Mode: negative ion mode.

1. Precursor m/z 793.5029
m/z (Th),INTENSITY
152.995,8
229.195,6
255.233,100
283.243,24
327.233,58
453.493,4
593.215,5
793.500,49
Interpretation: Fragments are those of a phosphatidylglycerol (or its isomer BMP). Mass fits PG 16:0_22:6, C44H75O10P, as [M-H]-. Retention time: 6.6 min. Collision energy 25.
Assigned peaks: 793.500 = precursor | 327.233 = C22H31O2- | 283.243 = C21H31- | 255.233 = C16H31O2- | 152.995 = C3H6O5P-

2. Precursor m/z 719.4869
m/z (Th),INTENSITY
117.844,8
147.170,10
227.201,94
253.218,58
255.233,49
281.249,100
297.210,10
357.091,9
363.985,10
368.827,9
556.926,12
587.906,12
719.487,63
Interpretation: Ion C38H72O10P-, likely [M-H]- of C38H73O10P; structure open. Class: Glycerophospholipids. Estimated probability 0.98. Retention time: 6.7 min. Collision energy 25.
Assigned peaks: 719.487 = precursor | 281.249 = C18H33O2- | 255.233 = C16H31O2- | 253.218 = C16H29O2- | 227.201 = C14H27O2-

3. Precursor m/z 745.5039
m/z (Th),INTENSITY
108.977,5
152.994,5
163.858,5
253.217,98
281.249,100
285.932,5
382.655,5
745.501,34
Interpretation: Ion C40H74O10P-, likely [M-H]- of C40H75O10P; structure open. Class: Glycerophospholipids. Estimated probability 1.00. Retention time: 6.7 min. Collision energy 25.
Assigned peaks: 745.501 = precursor | 281.249 = C18H33O2- | 253.217 = C16H29O2- | 108.977 = CHO6-

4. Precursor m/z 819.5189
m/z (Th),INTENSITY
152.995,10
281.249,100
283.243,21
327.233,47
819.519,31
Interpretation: PG 18:1_22:6, C46H77O10P, [M-H]-; phosphatidylglycerol (or its isomer BMP) by its class-specific fragments. Double-bond positions are not determined. Retention time: 6.7 min. Collision energy 25.
Assigned peaks: 819.519 = precursor | 327.233 = C22H31O2- | 283.243 = C21H31- | 281.249 = C18H33O2-

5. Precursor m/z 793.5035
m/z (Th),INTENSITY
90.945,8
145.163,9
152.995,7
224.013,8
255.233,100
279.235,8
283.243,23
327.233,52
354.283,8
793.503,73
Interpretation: Lipid: PG 16:0_22:6 (C44H75O10P, [M-H]-). Retention time: 6.7 min. Collision energy 25.
Assigned peaks: 793.503 = precursor | 327.233 = C22H31O2- | 283.243 = C21H31- | 255.233 = C16H31O2-

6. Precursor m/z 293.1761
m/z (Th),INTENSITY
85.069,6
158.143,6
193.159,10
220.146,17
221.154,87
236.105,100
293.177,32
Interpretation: The ion is C17H25O4-. Estimated probability 1.00. Retention time: 6.7 min. Collision energy 25.
Assigned peaks: 293.177 = precursor | 236.105 = C13H16O4-• | 221.154 = C14H21O2- (loss of C3H4O2) | 220.146 = C14H20O2-•

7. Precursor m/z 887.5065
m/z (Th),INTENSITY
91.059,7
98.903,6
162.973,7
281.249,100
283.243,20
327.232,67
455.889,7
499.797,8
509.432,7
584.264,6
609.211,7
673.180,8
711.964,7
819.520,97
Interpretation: Ion formula probably C47H77NaO12P-. Retention time: 6.8 min. Collision energy 25.
Assigned peaks: 819.520 = C46H76O10P- (loss of CHNaO2) | 283.243 = C21H31- | 281.249 = C18H33O2-

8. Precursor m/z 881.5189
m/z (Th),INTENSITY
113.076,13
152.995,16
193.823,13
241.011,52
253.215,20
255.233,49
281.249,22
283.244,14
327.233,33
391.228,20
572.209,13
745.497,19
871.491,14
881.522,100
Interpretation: [M-H]- of PI 16:0_22:6, C47H79O13P (rule-based lipid annotation). Retention time: 6.8 min. Collision energy 25.
Assigned peaks: 881.522 = precursor | 391.228 = C26H31O3- | 327.233 = C22H31O2- | 283.244 = C21H31- | 281.249 = C18H33O2- | 255.233 = C16H31O2- | 241.011 = C6H10O8P- | 152.995 = C3H6O5P-

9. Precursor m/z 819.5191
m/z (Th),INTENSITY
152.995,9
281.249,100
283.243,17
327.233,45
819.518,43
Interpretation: Lipid: PG 18:1_22:6 (C46H77O10P, [M-H]-). Chain lengths come from the fragments; sn-positions and double-bond positions are open. May be an in-source fragment of scan 7. Retention time: 6.8 min. Collision energy 25.
Assigned peaks: 819.518 = precursor | 327.233 = C22H31O2- | 283.243 = C21H31- | 281.249 = C18H33O2-

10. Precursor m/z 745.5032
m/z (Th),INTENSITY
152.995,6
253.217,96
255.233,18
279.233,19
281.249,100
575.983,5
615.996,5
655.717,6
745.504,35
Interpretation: Level 3: PG 16:1_18:1 | C40H75O10P | [M-H]-. Co-elutes with scan 8, which gives this ion as a fragment: possibly formed in the source. Retention time: 6.8 min. Collision energy 25.
Assigned peaks: 745.504 = precursor | 281.249 = C18H33O2- | 279.233 = C18H31O2- | 255.233 = C16H31O2- | 253.217 = C16H29O2-

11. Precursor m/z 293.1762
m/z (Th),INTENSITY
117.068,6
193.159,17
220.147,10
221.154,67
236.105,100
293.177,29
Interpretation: The ion is C17H25O4-. Estimated probability 1.00. Retention time: 6.8 min. Collision energy 25.
Assigned peaks: 293.177 = precursor | 236.105 = C13H16O4-• | 221.154 = C14H21O2- (loss of C3H4O2) | 220.147 = C14H20O2-• | 193.159 = C13H21O- (loss of C4H4O3)

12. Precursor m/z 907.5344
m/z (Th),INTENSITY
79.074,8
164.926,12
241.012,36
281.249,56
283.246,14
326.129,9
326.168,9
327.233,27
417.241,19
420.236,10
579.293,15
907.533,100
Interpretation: Lipid: PI 18:1_22:6 (C49H81O13P, [M-H]-). Double-bond positions are not determined. Retention time: 6.9 min. Collision energy 25.
Assigned peaks: 907.533 = precursor | 579.293 = C27H48O11P- | 417.241 = C21H38O6P- | 327.233 = C22H31O2- | 326.168 = C24H22O-• | 326.129 = C16H23O5P-• | 281.249 = C18H33O2- | 241.012 = C6H10O8P-

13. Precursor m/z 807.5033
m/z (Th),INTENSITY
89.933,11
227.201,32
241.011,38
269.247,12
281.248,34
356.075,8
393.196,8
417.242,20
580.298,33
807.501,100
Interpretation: [M-H]- of PI 14:0_18:1, C41H77O13P (rule-based lipid annotation). Retention time: 6.9 min. Collision energy 25.
Assigned peaks: 807.501 = precursor | 417.242 = C21H38O6P- | 281.248 = C18H33O2- | 241.011 = C6H10O8P- | 227.201 = C14H27O2-

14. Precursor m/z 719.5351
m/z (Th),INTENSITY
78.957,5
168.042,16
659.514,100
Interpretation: Level 3: SM 32:1;O2 | C37H75N2O6P | [M+HCOO]-. Retention time: 6.9 min. Collision energy 25.
Assigned peaks: 659.514 = C36H72N2O6P- (loss of C2H4O2) | 168.042 = C4H11NO4P-

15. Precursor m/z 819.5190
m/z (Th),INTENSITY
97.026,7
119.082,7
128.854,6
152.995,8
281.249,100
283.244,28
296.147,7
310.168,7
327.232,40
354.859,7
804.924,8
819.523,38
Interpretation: phosphatidylglycerol (or its isomer BMP); PG 18:1_22:6; C46H77O10P; [M-H]-. Chain lengths come from the fragments; sn-positions and double-bond positions are open. Retention time: 6.9 min. Collision energy 25.
Assigned peaks: 819.523 = precursor | 327.232 = C22H31O2- | 283.244 = C21H31- | 281.249 = C18H33O2- | 152.995 = C3H6O5P-

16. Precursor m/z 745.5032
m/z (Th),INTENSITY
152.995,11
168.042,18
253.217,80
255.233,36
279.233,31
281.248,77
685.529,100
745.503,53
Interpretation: Fragments are those of a phosphatidylglycerol (or its isomer BMP). Mass fits PG 34:2, C40H75O10P, as [M-H]-. Retention time: 6.9 min. Collision energy 25.
Assigned peaks: 745.503 = precursor | 281.248 = C18H33O2- | 279.233 = C18H31O2- | 255.233 = C16H31O2- | 253.217 = C16H29O2- | 168.042 = C8H8O4-• | 152.995 = C3H6O5P-

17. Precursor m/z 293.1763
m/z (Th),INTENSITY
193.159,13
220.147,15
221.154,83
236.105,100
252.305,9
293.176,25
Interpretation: The ion is C17H25O4-. Estimated probability 1.00. Retention time: 6.9 min. Collision energy 25.
Assigned peaks: 293.176 = precursor | 236.105 = C13H16O4-• | 221.154 = C14H21O2- (loss of C3H4O2) | 220.147 = C14H20O2-• | 193.159 = C13H21O- (loss of C4H4O3)

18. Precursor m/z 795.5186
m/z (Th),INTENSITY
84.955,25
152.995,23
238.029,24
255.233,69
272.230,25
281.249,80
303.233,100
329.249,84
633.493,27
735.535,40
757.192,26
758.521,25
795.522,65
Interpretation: phosphatidylglycerol (or its isomer BMP); PG 38:5; C44H77O10P; [M-H]-. Retention time: 7.0 min. Collision energy 25.
Assigned peaks: 795.522 = precursor | 329.249 = C22H33O2- | 303.233 = C20H31O2- | 281.249 = C18H33O2- | 255.233 = C16H31O2-

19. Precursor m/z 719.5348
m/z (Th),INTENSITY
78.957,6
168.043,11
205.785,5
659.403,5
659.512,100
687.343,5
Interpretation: sphingomyelin; SM 32:1;O2; C37H75N2O6P; [M+HCOO]-. Retention time: 7.0 min. Collision energy 25.
Assigned peaks: 659.512 = C36H72N2O6P- (loss of C2H4O2) | 168.043 = C4H11NO4P-

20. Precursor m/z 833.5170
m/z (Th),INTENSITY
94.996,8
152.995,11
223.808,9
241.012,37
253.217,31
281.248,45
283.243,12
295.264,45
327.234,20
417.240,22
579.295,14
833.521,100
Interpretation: [M-H]- of PI 16:1_18:1, C43H79O13P (rule-based lipid annotation). Retention time: 7.0 min. Collision energy 25.
Assigned peaks: 833.521 = precursor | 579.295 = C27H48O11P- | 417.240 = C21H38O6P- | 327.234 = C22H31O2- | 295.264 = C19H35O2- | 283.243 = C21H31- | 281.248 = C18H33O2- | 253.217 = C16H29O2- | 241.012 = C6H10O8P- | 152.995 = C3H6O5P-

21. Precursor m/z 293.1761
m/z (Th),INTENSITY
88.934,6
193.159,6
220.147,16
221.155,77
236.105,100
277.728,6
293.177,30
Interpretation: The ion is C17H25O4-. Estimated probability 1.00. Retention time: 7.1 min. Collision energy 25.
Assigned peaks: 293.177 = precursor | 236.105 = C13H16O4-• | 221.155 = C14H21O2- (loss of C3H4O2) | 220.147 = C14H20O2-• | 193.159 = C13H21O- (loss of C4H4O3)

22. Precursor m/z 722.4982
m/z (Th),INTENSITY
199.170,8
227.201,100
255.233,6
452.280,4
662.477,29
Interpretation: Lipid: PC 14:0_14:0 (C36H72NO8P, [M+HCOO]-). Retention time: 7.1 min. Collision energy 25.
Assigned peaks: 662.477 = C35H69NO8P- (loss of C2H4O2) | 452.280 = C21H43NO7P- | 255.233 = C16H31O2- | 227.201 = C14H27O2- | 199.170 = C12H23O2-

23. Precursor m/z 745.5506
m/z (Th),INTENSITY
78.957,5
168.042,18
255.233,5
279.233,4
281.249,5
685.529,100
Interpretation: Level 3: SM 34:2;O2 | C39H77N2O6P | [M+HCOO]-. Retention time: 7.1 min. Collision energy 25.
Assigned peaks: 685.529 = C38H74N2O6P- (loss of C2H4O2) | 281.249 = C18H33O2- | 279.233 = C18H31O2- | 255.233 = C16H31O2- | 168.042 = C4H11NO4P-

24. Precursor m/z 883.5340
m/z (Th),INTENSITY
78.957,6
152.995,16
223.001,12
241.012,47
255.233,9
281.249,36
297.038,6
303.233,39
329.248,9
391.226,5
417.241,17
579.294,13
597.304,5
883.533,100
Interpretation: PI 18:1_20:4, C47H81O13P, [M-H]-; phosphatidylinositol by its class-specific fragments. Chain lengths come from the fragments; sn-positions and double-bond positions are open. Retention time: 7.1 min. Collision energy 25.
Assigned peaks: 883.533 = precursor | 597.304 = C27H50O12P- | 579.294 = C27H48O11P- | 417.241 = C21H38O6P- | 391.226 = C19H36O6P- | 329.248 = C22H33O2- | 303.233 = C20H31O2- | 297.038 = C9H14O9P- | 281.249 = C18H33O2- | 255.233 = C16H31O2- | 241.012 = C6H10O8P- | 223.001 = C6H8O7P-

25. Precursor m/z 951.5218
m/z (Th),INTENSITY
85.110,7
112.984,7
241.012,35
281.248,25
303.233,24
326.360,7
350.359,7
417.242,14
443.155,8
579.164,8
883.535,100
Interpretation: [M-H+HCOONa]- of PI 38:5, C47H81O13P. This ion alone may not settle the call. Estimated probability 0.92. Retention time: 7.1 min. Collision energy 25.
Assigned peaks: 883.535 = C47H80O13P- (loss of CHNaO2) | 303.233 = C20H31O2- | 281.248 = C18H33O2-

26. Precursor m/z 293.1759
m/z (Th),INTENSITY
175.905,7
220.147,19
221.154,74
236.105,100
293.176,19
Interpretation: Ion C17H25O4-, likely [M-H]- of C17H26O4; structure open. Estimated probability 0.99. Retention time: 7.2 min. Collision energy 25.
Assigned peaks: 293.176 = precursor | 236.105 = C13H16O4-• | 221.154 = C14H21O2- (loss of C3H4O2) | 220.147 = C14H20O2-•
Structure candidates for C17H26O4 [M-H]-, most likely first: 37% CC(C)(C)C1=CC(O)(CCC(=O)O)C=C(C(C)(C)C)C1=O | 4% CCOC(=O)C1=CC(O)(C(C)(C)C)C(=O)C(C(C)(C)C)=C1 | 4% (3,5-ditert-butyl-4-hydroxyphenyl) 3-hydroxypropanoate, CC(C)(C)c1cc(OC(=O)CCO)cc(C(C)(C)C)c1O | 55% not listed

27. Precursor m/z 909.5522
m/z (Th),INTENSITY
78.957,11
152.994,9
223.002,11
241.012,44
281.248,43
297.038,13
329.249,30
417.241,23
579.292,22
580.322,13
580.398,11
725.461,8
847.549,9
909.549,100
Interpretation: Level 3: PI 18:1_22:5 | C49H83O13P | [M-H]-. Retention time: 7.2 min. Collision energy 25.
Assigned peaks: 909.549 = precursor | 847.549 = C48H80O10P- (loss of CH2O3) | 580.398 = C33H56O8-• | 417.241 = C21H38O6P- | 329.249 = C22H33O2- | 297.038 = C9H14O9P- | 281.248 = C18H33O2- | 241.012 = C6H10O8P- | 223.002 = C6H8O7P-

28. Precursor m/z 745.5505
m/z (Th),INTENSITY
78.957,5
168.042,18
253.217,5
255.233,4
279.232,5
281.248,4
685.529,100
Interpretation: SM 34:2;O2, C39H77N2O6P, [M+HCOO]-; sphingomyelin by its class-specific fragments. Only the total of carbons and double bonds is known. Retention time: 7.2 min. Collision energy 25.
Assigned peaks: 685.529 = C38H74N2O6P- (loss of C2H4O2) | 281.248 = C18H33O2- | 279.232 = C18H31O2- | 255.233 = C16H31O2- | 253.217 = C16H29O2- | 168.042 = C4H11NO4P-

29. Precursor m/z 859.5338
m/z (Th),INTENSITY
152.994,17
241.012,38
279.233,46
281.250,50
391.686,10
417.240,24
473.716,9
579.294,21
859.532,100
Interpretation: phosphatidylinositol; PI 18:1_18:2; C45H81O13P; [M-H]-. Retention time: 7.3 min. Collision energy 25.
Assigned peaks: 859.532 = precursor | 579.294 = C27H48O11P- | 417.240 = C21H38O6P- | 279.233 = C18H31O2- | 241.012 = C6H10O8P-

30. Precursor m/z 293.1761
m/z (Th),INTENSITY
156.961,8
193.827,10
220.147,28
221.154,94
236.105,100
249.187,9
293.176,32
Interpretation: The ion is C17H25O4-. Estimated probability 1.00. Retention time: 7.3 min. Collision energy 25.
Assigned peaks: 293.176 = precursor | 236.105 = C13H16O4-• | 221.154 = C14H21O2- (loss of C3H4O2) | 220.147 = C14H20O2-•

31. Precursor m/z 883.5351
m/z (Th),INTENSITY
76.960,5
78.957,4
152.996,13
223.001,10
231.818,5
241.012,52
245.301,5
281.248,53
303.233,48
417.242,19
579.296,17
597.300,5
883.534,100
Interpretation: Lipid: PI 18:1_20:4 (C47H81O13P, [M-H]-). Retention time: 7.4 min. Collision energy 25.
Assigned peaks: 883.534 = precursor | 417.242 = C21H38O6P- | 303.233 = C20H31O2- | 281.248 = C18H33O2- | 241.012 = C6H10O8P- | 223.001 = C6H8O7P- | 152.996 = C3H6O5P-

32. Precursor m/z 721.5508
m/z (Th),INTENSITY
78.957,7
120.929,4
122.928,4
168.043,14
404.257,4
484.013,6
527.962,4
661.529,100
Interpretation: SM 32:0;O2, C37H77N2O6P, [M+HCOO]-; sphingomyelin by its class-specific fragments. Sum composition; the individual chains are not resolved. Retention time: 7.4 min. Collision energy 25.
Assigned peaks: 661.529 = C36H74N2O6P- (loss of C2H4O2) | 404.257 = C20H39NO5P- | 168.043 = C4H11NO4P-

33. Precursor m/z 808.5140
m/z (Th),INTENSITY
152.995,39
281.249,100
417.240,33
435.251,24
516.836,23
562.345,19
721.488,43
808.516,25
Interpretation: Ion C44H75NO10P-, likely [M-H]- of C44H76NO10P; structure open. Class: Glycerophospholipids. Estimated probability 0.99. Retention time: 7.4 min. Collision energy 25.
Assigned peaks: 808.516 = precursor | 435.251 = C21H40O7P- | 417.240 = C21H38O6P- | 281.249 = C18H33O2- | 152.995 = C3H6O5P-

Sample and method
Sample origin: Homo sapiens
MS platform: Thermo Q Exactive Orbitrap
Preparation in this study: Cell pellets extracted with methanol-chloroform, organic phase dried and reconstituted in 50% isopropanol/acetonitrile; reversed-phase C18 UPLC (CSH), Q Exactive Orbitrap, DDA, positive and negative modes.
Sample: material: renal cancer cells; medium: DMEM with 10% fetal bovine serum; method: negative ion mode; strain: RCC4; genotype: STBD1 knockdown (shSTBD1); extract: methanol-chloroform lipid extraction
Data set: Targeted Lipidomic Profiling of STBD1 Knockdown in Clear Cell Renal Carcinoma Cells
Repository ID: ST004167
